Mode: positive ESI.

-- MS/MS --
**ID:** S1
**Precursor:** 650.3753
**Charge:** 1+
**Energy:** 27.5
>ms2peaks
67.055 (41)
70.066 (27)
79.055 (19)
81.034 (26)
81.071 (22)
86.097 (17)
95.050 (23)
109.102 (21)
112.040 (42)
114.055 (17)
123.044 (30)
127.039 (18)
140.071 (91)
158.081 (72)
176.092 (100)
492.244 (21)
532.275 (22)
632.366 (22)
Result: Best ion formula, uncertain: C31H56NO13+. Confidence 0.85.
Peaks:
  67.055: C5H7+
  70.066: C4H8N+
  79.055: C6H7+
  81.034: C5H5O+
  81.071: C6H9+
  86.097: C5H12N+
  95.050: C6H7O+
  109.102: C8H13+
  112.040: C5H6NO2+
  114.055: C5H8NO2+
  123.044: C7H7O2+
  127.039: C6H7O3+
  140.071: C7H10NO2+
  158.081: C7H12NO3+
  176.092: C7H14NO4+
  532.275: C25H42NO11+
  632.366: C31H54NO12+

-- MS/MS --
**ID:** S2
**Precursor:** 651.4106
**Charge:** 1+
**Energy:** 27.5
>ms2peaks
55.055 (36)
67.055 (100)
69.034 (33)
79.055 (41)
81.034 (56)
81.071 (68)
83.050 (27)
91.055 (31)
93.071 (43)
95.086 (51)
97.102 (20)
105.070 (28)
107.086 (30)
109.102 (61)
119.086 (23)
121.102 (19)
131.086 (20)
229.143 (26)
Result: Composition C36H59O10+; not identified further. Confidence 0.99.
Peaks:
  55.055: C4H7+
  67.055: C5H7+
  69.034: C4H5O+
  79.055: C6H7+
  81.034: C5H5O+
  81.071: C6H9+
  83.050: C5H7O+
  91.055: C7H7+
  93.071: C7H9+
  95.086: C7H11+
  97.102: C7H13+
  105.070: C8H9+
  107.086: C8H11+
  109.102: C8H13+
  119.086: C9H11+
  121.102: C9H13+
  131.086: C10H11+
  229.143: C12H21O4+

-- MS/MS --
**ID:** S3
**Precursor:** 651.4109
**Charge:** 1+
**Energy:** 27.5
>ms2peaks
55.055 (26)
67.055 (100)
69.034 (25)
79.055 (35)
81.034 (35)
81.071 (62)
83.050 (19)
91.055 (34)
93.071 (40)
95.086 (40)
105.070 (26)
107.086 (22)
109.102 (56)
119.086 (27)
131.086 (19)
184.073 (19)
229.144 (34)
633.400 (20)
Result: Composition C36H59O10+; not identified further. Confidence 0.99.
Peaks:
  55.055: C4H7+
  67.055: C5H7+
  69.034: C4H5O+
  79.055: C6H7+
  81.034: C5H5O+
  81.071: C6H9+
  83.050: C5H7O+
  91.055: C7H7+
  93.071: C7H9+
  95.086: C7H11+
  105.070: C8H9+
  107.086: C8H11+
  109.102: C8H13+
  119.086: C9H11+
  131.086: C10H11+
  184.073: C9H12O4+•
  229.144: C12H21O4+
  633.400: C36H57O9+

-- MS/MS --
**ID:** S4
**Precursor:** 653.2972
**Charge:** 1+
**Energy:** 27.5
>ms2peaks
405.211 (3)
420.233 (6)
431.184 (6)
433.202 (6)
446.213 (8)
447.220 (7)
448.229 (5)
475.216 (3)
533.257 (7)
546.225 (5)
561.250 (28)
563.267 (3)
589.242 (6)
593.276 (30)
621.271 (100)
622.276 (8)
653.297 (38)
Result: Likely formula C37H40N4O7 ([M+H]+, ion C37H41N4O7+). Confidence 0.97.
Peaks:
  420.233: C30H30NO+
  431.184: C22H27N2O7+
  446.213: C31H28NO2+
  448.229: C31H30NO2+
  546.225: C30H32N3O7+
  561.250: C34H33N4O4+
  593.276: C35H37N4O5+
  621.271: C36H37N4O6+
  653.297: precursor
Chance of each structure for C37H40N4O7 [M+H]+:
  C=Cc1c2[nH]c(c1C)C=C1N=C(C(=C(O)C(=O)OC)C3=NC(=CC4=NC(=C2)C(C)=C4CC)C(C)=C3C(=O)OC)C(CCC(=O)OC)C1C 11%
  C=Cc1c(C)c2cc3nc(c4c5nc(cc6[nH]c(cc1[nH]2)c(C)c6CC)C(C)=C5C(=O)OC4(OC)C(=O)OC)C(CCC(=O)OC)C3C 5%
  C=CC1=C(C)C2=NC1=Cc1[nH]c(c(CC)c1C)C=C1N=C(C(C(=O)OC)=C1C)C(C(=O)OC)=C1N=C(C2=CO)C(C)C1CCC(=O)OC 3%
  none of these 81%

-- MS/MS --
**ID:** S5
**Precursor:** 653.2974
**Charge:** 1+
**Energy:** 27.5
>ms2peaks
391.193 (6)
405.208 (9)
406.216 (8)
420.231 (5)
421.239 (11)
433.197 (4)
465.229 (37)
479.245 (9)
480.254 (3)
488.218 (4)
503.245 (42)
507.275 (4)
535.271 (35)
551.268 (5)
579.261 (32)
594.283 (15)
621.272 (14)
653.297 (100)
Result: Likely formula C37H40N4O7 ([M+H]+, ion C37H41N4O7+). Confidence 0.92.
Peaks:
  488.218: C28H30N3O5+
  551.268: C33H35N4O4+
  579.261: C34H35N4O5+
  594.283: C35H38N4O5+•
  621.272: C36H37N4O6+
  653.297: precursor
Chance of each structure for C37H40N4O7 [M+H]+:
  C=Cc1c(C)c2cc3nc(c4c5nc(cc6[nH]c(cc1[nH]2)c(C)c6CC)C(C)=C5C(=O)OC4(OC)C(=O)OC)C(CCC(=O)OC)C3C 30%
  C=Cc1c2[nH]c(c1C)C=C1N=C(C(=C(O)C(=O)OC)C3=NC(=CC4=NC(=C2)C(C)=C4CC)C(C)=C3C(=O)OC)C(CCC(=O)OC)C1C 24%
  CCC1=C(C=O)c2cc3[nH]c(cc4nc(c5c6[nH]c(cc1n2)c(C)c6C(=O)C5(OC)C(=O)OC)C(CCC(=O)OC)C4C)c(C)c3CC (in silico) 3%
  none of these 43%

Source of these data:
Species named by the depositors: Lycium chinense
MS platform: Q Exactive
Dataset: Reference metabolome of Lycium chinense, several tissues, redundant spectra removed
